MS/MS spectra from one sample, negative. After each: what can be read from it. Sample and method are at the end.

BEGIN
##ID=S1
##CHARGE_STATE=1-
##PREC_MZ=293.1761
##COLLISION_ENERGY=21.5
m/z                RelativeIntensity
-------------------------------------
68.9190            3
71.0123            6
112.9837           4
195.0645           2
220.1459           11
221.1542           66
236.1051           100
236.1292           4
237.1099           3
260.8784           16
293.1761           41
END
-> Ion C17H25O4-, likely [M-H]- of C17H26O4; structure open. tR 1400 s.
Assigned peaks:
293.1761 = precursor
236.1051 = C13H16O4-•
221.1542 = C14H21O2- (loss of C3H4O2)
220.1459 = C14H20O2-•
Chance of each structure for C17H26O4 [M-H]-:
37% CC(C)(C)C1=CC(O)(CCC(=O)O)C=C(C(C)(C)C)C1=O
4% CCOC(=O)C1=CC(O)(C(C)(C)C)C(=O)C(C(C)(C)C)=C1
4% (3,5-ditert-butyl-4-hydroxyphenyl) 3-hydroxypropanoate, CC(C)(C)c1cc(OC(=O)CCO)cc(C(C)(C)C)c1O
55% other

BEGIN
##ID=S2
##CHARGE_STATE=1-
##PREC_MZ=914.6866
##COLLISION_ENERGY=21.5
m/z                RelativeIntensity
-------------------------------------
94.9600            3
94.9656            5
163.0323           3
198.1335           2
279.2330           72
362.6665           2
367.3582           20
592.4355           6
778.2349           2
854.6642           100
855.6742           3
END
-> phosphatidylcholine; PC 18:2_24:0; C50H96NO8P; [M+HCOO]-. Chain lengths come from the fragments; sn-positions and double-bond positions are open. tR 1410 s.
Assigned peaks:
854.6642 = C49H93NO8P- (loss of C2H4O2)
592.4355 = C31H63NO7P-
367.3582 = C24H47O2-
279.2330 = C18H31O2-

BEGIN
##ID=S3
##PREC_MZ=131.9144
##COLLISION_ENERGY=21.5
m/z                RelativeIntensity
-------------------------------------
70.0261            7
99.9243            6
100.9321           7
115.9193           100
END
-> Unassigned. tR 1390 s.

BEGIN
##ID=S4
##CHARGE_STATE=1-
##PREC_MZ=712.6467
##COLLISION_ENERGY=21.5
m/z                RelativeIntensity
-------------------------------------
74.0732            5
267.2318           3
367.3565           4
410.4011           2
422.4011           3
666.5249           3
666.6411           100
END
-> The ion is C43H86NO6-. Class: Sphingolipids. tR 1424 s.
Assigned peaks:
666.6411 = C42H84NO4- (loss of CH2O2)

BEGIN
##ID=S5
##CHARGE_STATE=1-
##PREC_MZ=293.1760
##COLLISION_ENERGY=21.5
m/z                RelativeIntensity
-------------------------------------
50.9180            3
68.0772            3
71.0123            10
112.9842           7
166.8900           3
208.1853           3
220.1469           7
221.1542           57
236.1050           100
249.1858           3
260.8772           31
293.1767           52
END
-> Ion C17H25O4-, likely [M-H]- of C17H26O4; structure open. tR 1444 s.
Assigned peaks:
293.1767 = precursor
236.1050 = C13H16O4-•
221.1542 = C14H21O2- (loss of C3H4O2)
Chance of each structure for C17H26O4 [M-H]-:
37% CC(C)(C)C1=CC(O)(CCC(=O)O)C=C(C(C)(C)C)C1=O
4% CCOC(=O)C1=CC(O)(C(C)(C)C)C(=O)C(C(C)(C)C)=C1
4% (3,5-ditert-butyl-4-hydroxyphenyl) 3-hydroxypropanoate, CC(C)(C)c1cc(OC(=O)CCO)cc(C(C)(C)C)c1O
55% other

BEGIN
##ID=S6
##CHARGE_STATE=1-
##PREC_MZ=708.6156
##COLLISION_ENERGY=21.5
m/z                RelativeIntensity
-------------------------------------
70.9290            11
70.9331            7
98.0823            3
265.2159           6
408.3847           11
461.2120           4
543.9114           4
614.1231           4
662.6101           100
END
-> The ion is C43H82NO6-. tR 1402 s.
Assigned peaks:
662.6101 = C42H80NO4- (loss of CH2O2)
408.3847 = C26H50NO2-

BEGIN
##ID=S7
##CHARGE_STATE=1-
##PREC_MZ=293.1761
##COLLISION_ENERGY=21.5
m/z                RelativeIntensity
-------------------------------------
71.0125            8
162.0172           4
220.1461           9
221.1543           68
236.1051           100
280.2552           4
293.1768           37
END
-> Ion C17H25O4-, likely [M-H]- of C17H26O4; structure open. tR 1421 s.
Assigned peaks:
293.1768 = precursor
236.1051 = C13H16O4-•
221.1543 = C14H21O2- (loss of C3H4O2)
Chance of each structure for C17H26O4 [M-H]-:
37% CC(C)(C)C1=CC(O)(CCC(=O)O)C=C(C(C)(C)C)C1=O
4% CCOC(=O)C1=CC(O)(C(C)(C)C)C(=O)C(C(C)(C)C)=C1
4% (3,5-ditert-butyl-4-hydroxyphenyl) 3-hydroxypropanoate, CC(C)(C)c1cc(OC(=O)CCO)cc(C(C)(C)C)c1O
55% other

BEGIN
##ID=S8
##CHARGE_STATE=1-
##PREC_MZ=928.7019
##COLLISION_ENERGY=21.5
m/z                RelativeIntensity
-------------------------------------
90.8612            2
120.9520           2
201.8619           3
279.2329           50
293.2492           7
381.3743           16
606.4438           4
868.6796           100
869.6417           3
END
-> phosphatidylcholine; PC 18:2_25:0; C51H98NO8P; [M+HCOO]-. tR 1436 s.
Assigned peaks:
868.6796 = C50H95NO8P- (loss of C2H4O2)
381.3743 = C25H49O2-
293.2492 = C19H33O2-
279.2329 = C18H31O2-

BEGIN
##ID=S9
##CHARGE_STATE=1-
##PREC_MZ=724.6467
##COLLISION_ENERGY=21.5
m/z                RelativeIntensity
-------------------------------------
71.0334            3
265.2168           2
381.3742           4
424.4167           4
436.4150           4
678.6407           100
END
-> The ion is C44H86NO6-. Class: Sphingolipids. tR 1444 s.
Assigned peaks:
678.6407 = C43H84NO4- (loss of CH2O2)
436.4150 = C28H54NO2-
424.4167 = C27H54NO2-

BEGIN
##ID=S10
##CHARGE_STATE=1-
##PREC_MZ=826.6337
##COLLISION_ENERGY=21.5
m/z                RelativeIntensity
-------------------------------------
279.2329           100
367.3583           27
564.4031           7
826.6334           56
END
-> Level 3: PE 18:2_24:0 | C47H90NO8P | [M-H]-. Chain lengths come from the fragments; sn-positions and double-bond positions are open. tR 1441 s.
Assigned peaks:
826.6334 = precursor
564.4031 = C29H59NO7P-
367.3583 = C24H47O2-
279.2329 = C18H31O2-

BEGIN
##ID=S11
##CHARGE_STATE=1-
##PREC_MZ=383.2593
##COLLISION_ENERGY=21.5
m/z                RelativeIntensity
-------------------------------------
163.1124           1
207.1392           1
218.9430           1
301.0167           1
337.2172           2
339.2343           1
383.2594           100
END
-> Ion C25H35O3-, likely [M-H]- of C25H36O3; structure open. Class: Benzene and substituted derivatives. tR 1433 s.
Assigned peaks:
383.2594 = precursor
337.2172 = C23H29O2- (loss of C2H6O)
207.1392 = C13H19O2-
163.1124 = C11H15O-

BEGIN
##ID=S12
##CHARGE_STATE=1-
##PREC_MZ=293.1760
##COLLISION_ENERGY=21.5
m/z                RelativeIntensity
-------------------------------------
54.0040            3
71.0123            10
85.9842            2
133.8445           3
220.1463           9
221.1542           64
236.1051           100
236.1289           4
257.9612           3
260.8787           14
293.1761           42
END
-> Ion C17H25O4-, likely [M-H]- of C17H26O4; structure open. tR 1388 s.
Assigned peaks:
293.1761 = precursor
236.1051 = C13H16O4-•
221.1542 = C14H21O2- (loss of C3H4O2)
Chance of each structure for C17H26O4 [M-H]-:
37% CC(C)(C)C1=CC(O)(CCC(=O)O)C=C(C(C)(C)C)C1=O
4% CCOC(=O)C1=CC(O)(C(C)(C)C)C(=O)C(C(C)(C)C)=C1
4% (3,5-ditert-butyl-4-hydroxyphenyl) 3-hydroxypropanoate, CC(C)(C)c1cc(OC(=O)CCO)cc(C(C)(C)C)c1O
55% other

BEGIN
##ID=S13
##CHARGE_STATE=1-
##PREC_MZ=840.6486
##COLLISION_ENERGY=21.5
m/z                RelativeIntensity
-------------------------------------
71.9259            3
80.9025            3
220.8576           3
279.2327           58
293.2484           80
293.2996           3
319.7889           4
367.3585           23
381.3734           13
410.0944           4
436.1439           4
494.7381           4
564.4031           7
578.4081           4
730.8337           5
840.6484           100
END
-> Ion C48H91NO8P-, likely [M-H]- of C48H92NO8P; structure open. Class: Glycerophospholipids. tR 1454 s.
Assigned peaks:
840.6484 = precursor
564.4031 = C29H59NO7P-
381.3734 = C25H49O2-
367.3585 = C24H47O2-
293.2484 = C19H33O2-
279.2327 = C18H31O2-

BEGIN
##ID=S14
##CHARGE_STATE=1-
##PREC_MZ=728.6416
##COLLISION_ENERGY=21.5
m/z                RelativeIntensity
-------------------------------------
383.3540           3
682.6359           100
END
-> The ion is C43H86NO7-. Class: Sphingolipids. tR 1385 s.
Assigned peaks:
682.6359 = C42H84NO5- (loss of CH2O2)

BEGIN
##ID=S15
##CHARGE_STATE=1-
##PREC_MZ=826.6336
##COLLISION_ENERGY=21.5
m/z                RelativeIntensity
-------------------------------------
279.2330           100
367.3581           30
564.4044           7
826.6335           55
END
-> Lipid: PE 18:2_24:0 (C47H90NO8P, [M-H]-). tR 1418 s.
Assigned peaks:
826.6335 = precursor
564.4044 = C29H59NO7P-
367.3581 = C24H47O2-
279.2330 = C18H31O2-

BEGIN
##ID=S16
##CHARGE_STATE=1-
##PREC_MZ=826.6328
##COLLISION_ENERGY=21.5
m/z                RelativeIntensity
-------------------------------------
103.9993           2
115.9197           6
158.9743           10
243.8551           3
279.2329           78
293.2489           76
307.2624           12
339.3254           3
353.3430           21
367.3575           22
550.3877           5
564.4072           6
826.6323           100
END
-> Lipid PE 42:2 (C47H90NO8P, [M-H]-); chains and positions are not fixed. tR 1402 s.
Assigned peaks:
826.6323 = precursor
550.3877 = C28H57NO7P-
367.3575 = C24H47O2-
353.3430 = C23H45O2-
293.2489 = C19H33O2-
279.2329 = C18H31O2-

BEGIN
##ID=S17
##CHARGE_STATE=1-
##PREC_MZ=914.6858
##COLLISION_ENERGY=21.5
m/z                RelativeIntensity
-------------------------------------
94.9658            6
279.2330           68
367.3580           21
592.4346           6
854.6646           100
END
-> phosphatidylcholine; PC 18:2_24:0; C50H96NO8P; [M+HCOO]-. Chain lengths come from the fragments; sn-positions and double-bond positions are open. tR 1385 s.
Assigned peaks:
854.6646 = C49H93NO8P- (loss of C2H4O2)
592.4346 = C31H63NO7P-
367.3580 = C24H47O2-
279.2330 = C18H31O2-

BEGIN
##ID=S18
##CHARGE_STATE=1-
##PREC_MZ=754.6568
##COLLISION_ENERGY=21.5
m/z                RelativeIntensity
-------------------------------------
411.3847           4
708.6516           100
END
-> The ion is C45H88NO7-. Class: Sphingolipids. tR 1440 s.
Assigned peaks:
708.6516 = C44H86NO5- (loss of CH2O2)

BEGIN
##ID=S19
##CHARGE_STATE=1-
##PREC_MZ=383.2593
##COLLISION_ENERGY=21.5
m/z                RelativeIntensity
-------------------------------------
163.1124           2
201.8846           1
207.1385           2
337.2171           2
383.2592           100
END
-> The ion is C25H35O3-. tR 1444 s.
Assigned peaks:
383.2592 = precursor
337.2171 = C23H29O2- (loss of C2H6O)
207.1385 = C13H19O2-
163.1124 = C11H15O-

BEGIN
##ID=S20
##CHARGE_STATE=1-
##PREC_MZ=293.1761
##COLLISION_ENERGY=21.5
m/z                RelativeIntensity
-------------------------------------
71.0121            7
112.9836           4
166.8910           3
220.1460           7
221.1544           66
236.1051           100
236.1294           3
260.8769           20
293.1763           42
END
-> Ion C17H25O4-, likely [M-H]- of C17H26O4; structure open. tR 1433 s.
Assigned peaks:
293.1763 = precursor
236.1051 = C13H16O4-•
221.1544 = C14H21O2- (loss of C3H4O2)
Chance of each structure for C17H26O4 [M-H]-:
37% CC(C)(C)C1=CC(O)(CCC(=O)O)C=C(C(C)(C)C)C1=O
4% CCOC(=O)C1=CC(O)(C(C)(C)C)C(=O)C(C(C)(C)C)=C1
4% (3,5-ditert-butyl-4-hydroxyphenyl) 3-hydroxypropanoate, CC(C)(C)c1cc(OC(=O)CCO)cc(C(C)(C)C)c1O
55% other

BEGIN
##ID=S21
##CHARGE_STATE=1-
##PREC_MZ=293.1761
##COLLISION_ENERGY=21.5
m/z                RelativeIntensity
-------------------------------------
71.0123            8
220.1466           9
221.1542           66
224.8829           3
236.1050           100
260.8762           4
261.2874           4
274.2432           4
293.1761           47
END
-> The ion is C17H25O4-. tR 1455 s.
Assigned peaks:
293.1761 = precursor
236.1050 = C13H16O4-•
221.1542 = C14H21O2- (loss of C3H4O2)

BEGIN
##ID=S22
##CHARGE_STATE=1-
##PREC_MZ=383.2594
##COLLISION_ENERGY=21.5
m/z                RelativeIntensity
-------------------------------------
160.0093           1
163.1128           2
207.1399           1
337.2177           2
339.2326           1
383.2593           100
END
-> Ion C25H35O3-, likely [M-H]- of C25H36O3; structure open. Class: Benzene and substituted derivatives. tR 1400 s.
Assigned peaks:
383.2593 = precursor
339.2326 = C23H31O2- (loss of C2H4O)
337.2177 = C23H29O2- (loss of C2H6O)
207.1399 = C13H19O2-
163.1128 = C11H15O-

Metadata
Species: Solanum lycopersicum
Instrument: Thermo Q Exactive Plus Orbitrap
Treatment: control (no waterlogging)
Material: roots
Method: C30 reversed phase, negative mode
Strain: Moneymaker
Extract: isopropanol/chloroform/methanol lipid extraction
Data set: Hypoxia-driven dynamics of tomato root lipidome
